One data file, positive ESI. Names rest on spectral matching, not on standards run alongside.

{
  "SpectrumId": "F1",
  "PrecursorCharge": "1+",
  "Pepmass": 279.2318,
  "ms2": [[279.232, 100, "precursor"], [81.071, 83, "C6H9+"], [95.086, 73, "C7H11+"], [109.102, 66, "C8H13+"], [67.055, 63, "C5H7+"], [123.117, 44, "C9H15+"], [137.132, 19, "C10H17+"], [149.023, 16], [261.221, 10, "C18H29O+ (H2O lost)"], [209.154, 9, "C13H21O2+ (C5H10 lost)"], [121.101, 8, "C9H13+"], [69.071, 8, "C5H9+"], [83.086, 7, "C6H11+"], [223.170, 7, "C14H23O2+ (C4H8 lost)"], [173.133, 6], [57.071, 6, "C4H9+"], [133.101, 5, "C10H13+"], [195.139, 5, "C12H19O2+ (C6H12 lost)"], [119.086, 5, "C9H11+"], [55.055, 4, "C4H7+"], [135.117, 4, "C10H15+"], [147.117, 4, "C11H15+"]]
}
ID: Ion formula C18H31O2+; adduct and structure open. Likely class: Fatty Acyls. Estimated probability 1.00. Retention 14.9 min.

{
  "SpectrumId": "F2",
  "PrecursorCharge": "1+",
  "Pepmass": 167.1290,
  "ms2": [[167.129, 100, "precursor"], [150.103, 41, "C8H12N3+ (NH3 lost)"], [109.076, 36, "C6H9N2+ (C2H6N2 lost)"], [125.083, 24, "C5H9N4+ (C3H6 lost)"], [124.087, 20, "C6H10N3+ (C2H5N lost)"], [126.103, 16, "C6H12N3+ (C2H3N lost)"], [59.061, 15, "C2H7N2+"], [84.960, 13], [122.072, 11, "C6H8N3+ (C2H7N lost)"], [111.092, 11, "C6H11N2+ (C2H4N2 lost)"], [85.077, 11, "C4H9N2+ (C4H6N2 lost)"], [125.973, 11], [125.965, 11], [83.061, 9, "C4H7N2+ (C4H8N2 lost)"], [110.072, 8, "C5H8N3+ (C3H7N lost)"], [112.087, 8, "C5H10N3+ (C3H5N lost)"], [56.050, 7, "C3H6N+"], [116.972, 7], [126.066, 7], [82.066, 7, "C5H8N+ (C3H7N3 lost)"], [98.072, 7, "C4H8N3+ (C4H7N lost)"], [138.103, 6, "C7H12N3+ (CH3N lost)"]]
}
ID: Ion formula C8H15N4+; adduct and structure open. Estimated probability 0.99. Retention 15.6 min.

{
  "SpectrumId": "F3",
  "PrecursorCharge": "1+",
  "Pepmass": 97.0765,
  "ms2": [[97.077, 100, "precursor"], [56.050, 19, "C3H6N+ (C2H3N lost)"], [70.066, 11, "C4H8N+ (HCN lost)"], [80.050, 4, "C5H6N+ (NH3 lost)"], [82.053, 3], [68.050, 2, "C4H6N+ (CH3N lost)"], [69.046, 1, "C3H5N2+ (C2H4 lost)"], [57.058, 1], [54.035, 1, "C3H4N+ (C2H5N lost)"]]
}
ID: Ion formula C5H9N2+; adduct and structure open. Estimated probability 1.00. Retention 15.5 min.

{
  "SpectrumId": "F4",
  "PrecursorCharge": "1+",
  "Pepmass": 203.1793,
  "ms2": [[203.180, 100, "precursor"], [147.117, 49, "C11H15+ (C4H8 lost)"], [133.101, 20, "C10H13+ (C5H10 lost)"], [81.070, 17, "C6H9+"], [119.086, 12, "C9H11+ (C6H12 lost)"], [161.133, 11, "C12H17+ (C3H6 lost)"], [109.102, 10, "C8H13+ (C7H10 lost)"], [105.070, 9, "C8H9+ (C7H14 lost)"], [121.101, 8, "C9H13+ (C6H10 lost)"], [95.086, 8, "C7H11+"], [133.975, 7], [175.148, 5, "C13H19+ (C2H4 lost)"], [107.086, 4, "C8H11+ (C7H12 lost)"], [93.070, 4, "C7H9+"], [69.071, 3, "C5H9+"], [83.086, 3, "C6H11+"], [123.117, 3, "C9H15+ (C6H8 lost)"], [160.125, 3], [135.117, 2, "C10H15+ (C5H8 lost)"], [159.116, 2, "C12H15+ (C3H8 lost)"], [96.029, 2], [71.927, 2]]
}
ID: Ion formula C15H23+; adduct and structure open. Estimated probability 1.00. Retention 14.1 min.

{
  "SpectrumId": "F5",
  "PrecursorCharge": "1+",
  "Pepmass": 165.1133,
  "ms2": [[165.114, 100, "precursor"], [124.087, 43, "C6H10N3+ (C2H3N lost)"], [148.087, 26, "C8H10N3+ (NH3 lost)"], [83.061, 22, "C4H7N2+ (C4H6N2 lost)"], [122.071, 22, "C6H8N3+ (C2H5N lost)"], [122.023, 20], [116.972, 17], [113.018, 16], [97.077, 11, "C5H9N2+ (C3H4N2 lost)"], [124.051, 11], [68.050, 8, "C4H6N+ (C4H7N3 lost)"], [81.045, 8, "C4H5N2+ (C4H8N2 lost)"], [68.038, 7], [56.050, 7, "C3H6N+"], [138.103, 7, "C7H12N3+ (HCN lost)"], [59.061, 7, "C2H7N2+"], [123.092, 7, "C7H11N2+ (CH2N2 lost)"], [123.067, 6, "C5H7N4+ (C3H6 lost)"], [70.066, 6, "C4H8N+ (C4H5N3 lost)"], [111.092, 6, "C6H11N2+ (C2H2N2 lost)"], [125.095, 5], [157.986, 5]]
}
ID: Ion formula C8H13N4+; adduct and structure open. Estimated probability 1.00. Retention 15.2 min.

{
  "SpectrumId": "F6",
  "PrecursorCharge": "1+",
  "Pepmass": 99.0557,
  "ms2": [[99.056, 100, "precursor"], [56.050, 34, "C3H6N+ (HNCO lost)"], [82.066, 22], [57.045, 13, "C2H5N2+ (C2H2O lost)"], [81.045, 12, "C4H5N2+ (H2O lost)"], [58.029, 11, "C2H4NO+ (C2H3N lost)"], [72.045, 9, "C3H6NO+ (HCN lost)"], [58.066, 6], [58.049, 2]]
}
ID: Ion formula C4H7N2O+; adduct and structure open. Estimated probability 1.00. Retention 14.1 min.

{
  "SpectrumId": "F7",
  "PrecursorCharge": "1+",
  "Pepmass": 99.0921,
  "ms2": [[56.050, 100, "C3H6N+ (C2H5N lost)"], [99.092, 83, "precursor"], [82.066, 78, "C5H8N+ (NH3 lost)"], [58.030, 45], [72.045, 44], [57.045, 42, "C2H5N2+ (C3H6 lost)"], [81.045, 34], [58.066, 17, "C3H8N+ (C2H3N lost)"], [71.061, 14, "C3H7N2+ (C2H4 lost)"], [54.035, 6, "C3H4N+ (C2H7N lost)"], [55.055, 6, "C4H7+ (CH4N2 lost)"], [60.959, 4]]
}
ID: Ion formula C5H11N2+; adduct and structure open. Estimated probability 0.99. Retention 14.5 min.

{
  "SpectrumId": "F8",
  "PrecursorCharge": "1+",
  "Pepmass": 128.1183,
  "ms2": [[111.092, 100, "C6H11N2+ (NH3 lost)"], [70.066, 27, "C4H8N+ (C2H6N2 lost)"], [58.066, 24, "C3H8N+ (C3H6N2 lost)"], [86.061, 24], [128.118, 19, "precursor"], [100.087, 15, "C4H10N3+ (C2H4 lost)"], [85.077, 9, "C4H9N2+ (C2H5N lost)"], [68.050, 3], [109.889, 3], [110.139, 3], [59.061, 3], [96.043, 3]]
}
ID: Ion formula C6H14N3+; adduct and structure open. Estimated probability 1.00. Retention 14.0 min.
Ranked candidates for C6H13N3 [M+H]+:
  3-(3-aminopropylamino)propanenitrile, N#CCCNCCCN, p=10%
  (2-methyl-1,4,5,6-tetrahydropyrimidin-6-yl)methanamine, CC1=NCCC(CN)N1, p=6%
  something else, p=84%

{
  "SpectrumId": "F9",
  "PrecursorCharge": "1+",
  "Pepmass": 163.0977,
  "ms2": [[163.098, 100, "precursor"], [122.072, 51, "C6H8N3+ (C2H3N lost)"], [136.087, 17, "C7H10N3+ (HCN lost)"], [123.079, 13, "C6H9N3+•"], [81.045, 10, "C4H5N2+ (C4H6N2 lost)"], [146.071, 9, "C8H8N3+ (NH3 lost)"], [54.035, 8, "C3H4N+"], [121.076, 8, "C7H9N2+ (CH2N2 lost)"], [95.061, 7, "C5H7N2+ (C3H4N2 lost)"], [145.079, 7], [120.056, 5, "C6H6N3+ (C2H5N lost)"], [83.061, 5, "C4H7N2+ (C4H4N2 lost)"], [115.964, 5], [81.070, 4, "C6H9+ (C2H2N4 lost)"], [107.085, 4], [108.056, 4, "C5H6N3+ (C3H5N lost)"], [158.142, 3], [89.060, 3], [82.053, 3], [121.007, 3], [105.045, 3, "C6H5N2+ (C2H6N2 lost)"], [136.838, 3]]
}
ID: Ion formula C8H11N4+; adduct and structure open. Estimated probability 1.00. Retention 15.3 min.

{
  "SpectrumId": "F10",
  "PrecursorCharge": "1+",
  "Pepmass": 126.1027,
  "ms2": [[126.103, 100, "precursor"], [59.061, 39, "C2H7N2+ (C4H5N lost)"], [68.050, 35, "C4H6N+ (C2H6N2 lost)"], [109.076, 18, "C6H9N2+ (NH3 lost)"], [85.077, 14, "C4H9N2+ (C2H3N lost)"], [83.061, 6, "C4H7N2+ (C2H5N lost)"], [58.066, 5, "C3H8N+ (C3H4N2 lost)"], [83.086, 5], [82.066, 4, "C5H8N+ (CH4N2 lost)"], [70.066, 4, "C4H8N+ (C2H4N2 lost)"], [86.084, 4], [81.045, 3, "C4H5N2+ (C2H7N lost)"], [84.056, 3, "C3H6N3+ (C3H6 lost)"], [98.072, 3, "C4H8N3+ (C2H4 lost)"], [84.081, 3, "C5H10N+ (CH2N2 lost)"], [96.081, 3], [99.092, 2, "C5H11N2+ (HCN lost)"], [99.056, 2], [56.050, 2, "C3H6N+ (C3H6N2 lost)"], [55.055, 2, "C4H7+ (C2H5N3 lost)"], [82.891, 1], [84.934, 1]]
}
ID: Ion formula C6H12N3+; adduct and structure open. Estimated probability 1.00. Retention 14.7 min.

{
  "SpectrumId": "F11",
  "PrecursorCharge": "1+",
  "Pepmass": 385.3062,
  "ms2": [[130.050, 100, "C5H8NO3+"], [129.066, 38, "C5H9N2O2+"], [147.077, 35, "C5H11N2O3+"], [84.045, 20, "C4H6NO+"], [256.264, 13, "C16H34NO+"], [83.061, 11, "C4H7N2+"], [101.071, 7, "C4H9N2O+"], [57.070, 4], [95.086, 4, "C7H11+"], [71.086, 4], [239.237, 3], [109.101, 3, "C8H13+"], [83.086, 2, "C6H11+"]]
}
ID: [M+H]+, C21H40N2O4, CCCCCCCCCCCCCCCC(=O)NC(CCC(N)=O)C(=O)O, Gln-C16:0 [level 2] The spectrum does not place double bonds or branches. Retention 15.1 min.

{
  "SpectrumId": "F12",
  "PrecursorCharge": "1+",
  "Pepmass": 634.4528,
  "ms2": [[89.060, 100, "C4H9O2+"], [133.086, 69, "C6H13O3+"], [291.232, 35], [71.086, 34, "C5H11+"], [247.206, 34, "C17H27O+"], [85.102, 22, "C6H13+"], [617.425, 21], [177.112, 20, "C8H17O4+"], [121.065, 17, "C8H9O+"], [87.045, 16, "C4H7O2+"], [216.257, 14], [149.096, 14, "C10H13O+"], [634.452, 13, "precursor"], [163.112, 9, "C11H15O+"], [165.091, 9, "C10H13O2+"], [135.080, 8, "C9H11O+"], [193.123, 8, "C12H17O2+"], [147.081, 8, "C10H11O+"], [57.071, 7, "C4H9+"], [335.259, 7, "C21H35O3+"], [608.487, 7], [91.871, 6]]
}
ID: C33H60O10, seen as [M+NH4]+. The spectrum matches Nonoxynol-9, C(COCCOCCOCCOCCOCCOCCOc1ccc(CCCCCCCCC)cc1)OCCOCCO (MSI level 2). Compound class: Benzenoids > Phenol ethers. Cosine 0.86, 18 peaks. Retention 14.5 min.

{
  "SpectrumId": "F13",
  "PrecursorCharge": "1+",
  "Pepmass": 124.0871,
  "ms2": [[124.087, 100, "precursor"], [83.061, 25, "C4H7N2+ (C2H3N lost)"], [107.061, 18, "C6H7N2+ (NH3 lost)"], [81.045, 15, "C4H5N2+ (C2H5N lost)"], [97.076, 10, "C5H9N2+ (HCN lost)"], [56.050, 7, "C3H6N+ (C3H4N2 lost)"], [54.035, 7, "C3H4N+ (C3H6N2 lost)"], [81.015, 5], [80.050, 5, "C5H6N+ (CH4N2 lost)"], [79.001, 4], [70.066, 4, "C4H8N+ (C2H2N2 lost)"], [114.062, 4], [56.965, 3], [94.865, 3]]
}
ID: Ion formula C6H10N3+; adduct and structure open. Estimated probability 1.00. Retention 14.4 min.

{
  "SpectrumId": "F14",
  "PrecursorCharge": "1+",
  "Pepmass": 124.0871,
  "ms2": [[124.087, 100, "precursor"], [83.061, 17, "C4H7N2+ (C2H3N lost)"], [107.061, 17, "C6H7N2+ (NH3 lost)"], [97.077, 15, "C5H9N2+ (HCN lost)"], [81.045, 10, "C4H5N2+ (C2H5N lost)"], [56.050, 8, "C3H6N+ (C3H4N2 lost)"], [80.050, 6, "C5H6N+ (CH4N2 lost)"], [54.035, 4, "C3H4N+ (C3H6N2 lost)"], [70.066, 3, "C4H8N+ (C2H2N2 lost)"], [100.959, 2], [68.050, 2, "C4H6N+ (C2H4N2 lost)"]]
}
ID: Ion formula C6H10N3+; adduct and structure open. Estimated probability 1.00. Retention 14.8 min.

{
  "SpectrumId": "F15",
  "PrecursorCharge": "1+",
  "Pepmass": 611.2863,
  "ms2": [[611.287, 100, "precursor"], [579.261, 98, "C34H35N4O5+ (CH4O lost)"], [564.237, 48, "C33H32N4O5+•"], [580.269, 12, "C34H36N4O5+•"], [551.266, 12, "C33H35N4O4+ (C2H4O2 lost)"], [536.243, 11, "C32H32N4O4+•"], [463.213, 11, "C28H31O6+"], [491.208, 10, "C30H27N4O3+"], [581.240, 9, "C33H33N4O6+ (C2H6 lost)"], [490.197, 9, "C27H28N3O6+"], [473.197, 9, "C29H29O6+"], [535.198, 8], [537.250, 6, "C32H33N4O4+ (C3H6O2 lost)"], [547.234, 6, "C33H31N4O4+ (C2H8O2 lost)"], [255.149, 5], [563.230, 5, "C33H31N4O5+ (C2H8O lost)"], [549.214, 4, "C32H29N4O5+ (C3H10O lost)"], [478.234, 4, "C27H32N3O5+"], [565.244, 4], [521.220, 3], [134.060, 3], [435.217, 3]]
}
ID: Ion C35H39N4O6+, likely [M+H]+ of C35H38N4O6; structure open. Likely class: Tetrapyrroles and derivatives. Estimated probability 0.91. Retention 14.6 min.
Ranked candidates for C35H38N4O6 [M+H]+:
  CCC1c2cc3[nH]c4c(c3C)C(=O)C(C(=O)OC)c4c3nc(cc4[nH]c(cc(n2)C1C)c(C(C)=O)c4C)C(C)C3CCC(=O)O, p=6%
  C=Cc1c2[nH]c(c1C)C=C1NC(C3=c4[nH]c(c(C)c4C(=O)C3C(=O)OC)=Cc3[nH]c(c(=CO)c3CC)=C2)C(CCC(=O)O)C1C, p=5%
  something else, p=89%

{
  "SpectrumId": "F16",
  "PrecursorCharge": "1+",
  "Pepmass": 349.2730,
  "ms2": [[349.274, 100, "precursor"], [179.143, 34, "C12H19O+"], [123.081, 11, "C8H11O+"], [293.212, 10, "C18H29O3+ (C4H8 lost)"], [218.050, 5], [289.252, 4], [121.101, 3, "C9H13+"], [95.086, 3, "C7H11+"], [331.263, 3, "C22H35O2+ (H2O lost)"], [90.921, 3], [110.891, 3], [216.822, 2], [63.952, 2]]
}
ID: Ion formula C22H37O3+; adduct and structure open. Estimated probability 0.99. Retention 13.6 min.

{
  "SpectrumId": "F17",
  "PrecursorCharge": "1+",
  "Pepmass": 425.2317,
  "ms2": [[301.107, 100, "C17H17O5+"], [425.232, 67, "precursor"], [341.138, 55, "C20H21O5+ (C6H12 lost)"], [355.154, 52], [303.122, 28], [356.162, 22], [338.151, 20, "C21H22O4+•"], [407.222, 11, "C26H31O4+ (H2O lost)"], [273.112, 10, "C16H17O4+"], [340.130, 10], [277.107, 8], [337.143, 8], [339.159, 7, "C21H23O4+ (C5H10O lost)"], [286.084, 7], [357.169, 6], [323.127, 5], [389.211, 4], [271.060, 3], [289.107, 3], [93.070, 3], [69.071, 3], [326.116, 3]]
}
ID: Ion formula C26H33O5+; adduct and structure open. Estimated probability 0.95. Retention 13.8 min.
Ranked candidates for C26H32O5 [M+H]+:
  Neomarinone, CC(=CCC1(C)c2c(O)cc3c(c2OC1C)C(O)=C(C)C(=O)C3=O)C1(C)CCCC1C, p=8%
  COc1c(O)c(C=O)c2c(c1C(C)C)C(=O)C1(C)C(CC=C(C)C1CC=C(C)C)C2=O, p=6%
  something else, p=86%

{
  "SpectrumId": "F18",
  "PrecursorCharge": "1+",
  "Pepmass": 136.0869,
  "ms2": [[136.087, 100, "precursor"], [109.076, 22, "C6H9N2+ (HCN lost)"], [95.061, 12, "C5H7N2+ (C2H3N lost)"], [96.068, 9], [95.074, 8], [89.901, 7]]
}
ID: Ion formula C7H10N3+; adduct and structure open. Estimated probability 1.00. Retention 14.7 min.

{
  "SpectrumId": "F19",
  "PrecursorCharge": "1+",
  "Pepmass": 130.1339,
  "ms2": [[72.081, 100, "C4H10N+ (C2H6N2 lost)"], [85.007, 23], [108.023, 22], [126.972, 18], [85.077, 16, "C4H9N2+ (C2H7N lost)"], [113.071, 14], [130.134, 13, "precursor"], [59.061, 13, "C2H7N2+ (C4H9N lost)"], [87.005, 9], [76.002, 8], [72.045, 8], [113.108, 8, "C6H13N2+ (NH3 lost)"], [70.066, 7, "C4H8N+ (C2H8N2 lost)"], [82.053, 7], [55.055, 7, "C4H7+ (C2H9N3 lost)"], [85.040, 6], [113.964, 4], [87.092, 4], [68.917, 3], [121.856, 3], [125.905, 3], [92.890, 3]]
}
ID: Ion C6H16N3+, likely [M+H]+ of C6H15N3; structure open. Likely class: Organonitrogen compounds. Estimated probability 0.96. Retention 15.0 min.
Ranked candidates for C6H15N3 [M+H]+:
  N'-(4-aminobutyl)ethanimidamide, CC(N)=NCCCCN (in silico), p=8%
  N=CCNCCCCN (in silico), p=4%
  something else, p=88%

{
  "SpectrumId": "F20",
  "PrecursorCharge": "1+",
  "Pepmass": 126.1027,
  "ms2": [[126.103, 100, "precursor"], [59.061, 37, "C2H7N2+ (C4H5N lost)"], [68.050, 35, "C4H6N+ (C2H6N2 lost)"], [109.076, 19, "C6H9N2+ (NH3 lost)"], [85.077, 16, "C4H9N2+ (C2H3N lost)"], [70.066, 8, "C4H8N+ (C2H4N2 lost)"], [86.084, 6], [83.086, 5], [83.061, 5, "C4H7N2+ (C2H5N lost)"], [82.066, 4, "C5H8N+ (CH4N2 lost)"], [99.056, 4], [61.976, 4], [61.086, 3]]
}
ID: Ion formula C6H12N3+; adduct and structure open. Estimated probability 1.00. Retention 14.0 min.

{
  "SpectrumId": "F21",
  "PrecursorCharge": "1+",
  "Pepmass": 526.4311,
  "ms2": [[89.060, 100], [327.201, 63, "C14H31O8+"], [133.086, 63], [177.112, 20], [215.985, 10], [283.176, 8, "C12H27O7+"], [221.138, 5], [523.686, 5], [212.764, 5], [341.303, 5], [275.127, 4], [416.887, 4], [245.924, 4], [64.955, 4], [55.980, 4], [344.664, 4], [53.026, 4]]
}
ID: Ion C27H60NO8+, likely [M+NH4]+ of C27H56O8; structure open. Likely class: Organooxygen compounds. Estimated probability 0.97. Retention 15.3 min.
Ranked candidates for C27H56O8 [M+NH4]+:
  CCCCCCCCCCCCCOCCOCCOCCOCCOCCOCCOCCO, p=19%
  CCCCCCCCCCCC(C)OCCOCCOCCOCCOCCOCCOCCO (in silico), p=10%
  something else, p=71%

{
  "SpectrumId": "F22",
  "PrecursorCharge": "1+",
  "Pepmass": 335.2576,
  "ms2": [[335.258, 100, "precursor"], [179.143, 48, "C12H19O+"], [89.060, 11], [279.195, 7], [123.081, 6, "C8H11O+"], [71.086, 4, "C5H11+"], [57.071, 4, "C4H9+"], [317.247, 4], [165.127, 3, "C11H17O+"], [293.175, 3], [133.086, 3], [81.070, 3, "C6H9+"], [85.102, 3, "C6H13+"], [69.070, 2, "C5H9+"], [193.159, 2, "C13H21O+"], [95.086, 2, "C7H11+"], [195.122, 2], [217.866, 2], [109.102, 2], [93.070, 2], [109.065, 2], [217.878, 2]]
}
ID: Ion formula C21H35O3+; adduct and structure open. Estimated probability 0.98. Retention 13.6 min.

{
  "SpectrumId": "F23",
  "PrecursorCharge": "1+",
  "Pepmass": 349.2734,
  "ms2": [[349.274, 100, "precursor"], [179.143, 21, "C12H19O+"], [293.211, 17, "C18H29O3+ (C4H8 lost)"], [123.081, 13, "C8H11O+"], [331.263, 4, "C22H35O2+ (H2O lost)"], [149.133, 2, "C11H17+"], [81.070, 2, "C6H9+"], [95.086, 2, "C7H11+"], [121.102, 2, "C9H13+"], [107.086, 1, "C8H11+"], [109.102, 1, "C8H13+"], [119.086, 1, "C9H11+"], [137.096, 1, "C9H13O+"], [109.065, 1, "C7H9O+"], [69.071, 1, "C5H9+"], [135.117, 1, "C10H15+"], [275.201, 1, "C18H27O2+ (C4H10O lost)"], [93.070, 1, "C7H9+"], [289.253, 1, "C20H33O+ (C2H4O2 lost)"], [133.101, 1, "C10H13+"], [193.159, 1], [167.143, 1]]
}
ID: Ion formula C22H37O3+; adduct and structure open. Estimated probability 0.99. Retention 14.1 min.

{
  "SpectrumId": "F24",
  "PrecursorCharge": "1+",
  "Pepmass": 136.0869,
  "ms2": [[136.087, 100, "precursor"], [109.076, 20, "C6H9N2+ (HCN lost)"], [95.061, 12, "C5H7N2+ (C2H3N lost)"], [96.069, 9], [68.050, 7, "C4H6N+ (C3H4N2 lost)"], [95.073, 5], [119.061, 5, "C7H7N2+ (NH3 lost)"], [72.973, 4]]
}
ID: Ion formula C7H10N3+; adduct and structure open. Estimated probability 1.00. Retention 15.3 min.

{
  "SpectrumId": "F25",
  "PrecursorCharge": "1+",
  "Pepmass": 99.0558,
  "ms2": [[99.056, 100, "precursor"], [56.050, 40, "C3H6N+ (HNCO lost)"], [82.066, 27], [72.045, 17, "C3H6NO+ (HCN lost)"], [81.045, 14, "C4H5N2+ (H2O lost)"], [57.045, 14, "C2H5N2+ (C2H2O lost)"], [58.029, 13, "C2H4NO+ (C2H3N lost)"], [58.066, 8], [82.029, 3, "C4H4NO+ (NH3 lost)"], [71.061, 2, "C3H7N2+ (CO lost)"], [72.081, 2], [54.035, 1], [97.060, 1], [60.920, 1], [88.090, 1], [85.019, 1]]
}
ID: Ion formula C4H7N2O+; adduct and structure open. Estimated probability 1.00. Retention 14.8 min.

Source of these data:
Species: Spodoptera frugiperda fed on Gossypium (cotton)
MS platform: Q Exactive
Preparation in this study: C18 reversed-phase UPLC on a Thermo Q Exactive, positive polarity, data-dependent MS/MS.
Material: larval midgut content
Method: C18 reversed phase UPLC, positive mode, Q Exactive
Dataset: Massive Cotton pos gutcontent faeces
Accession: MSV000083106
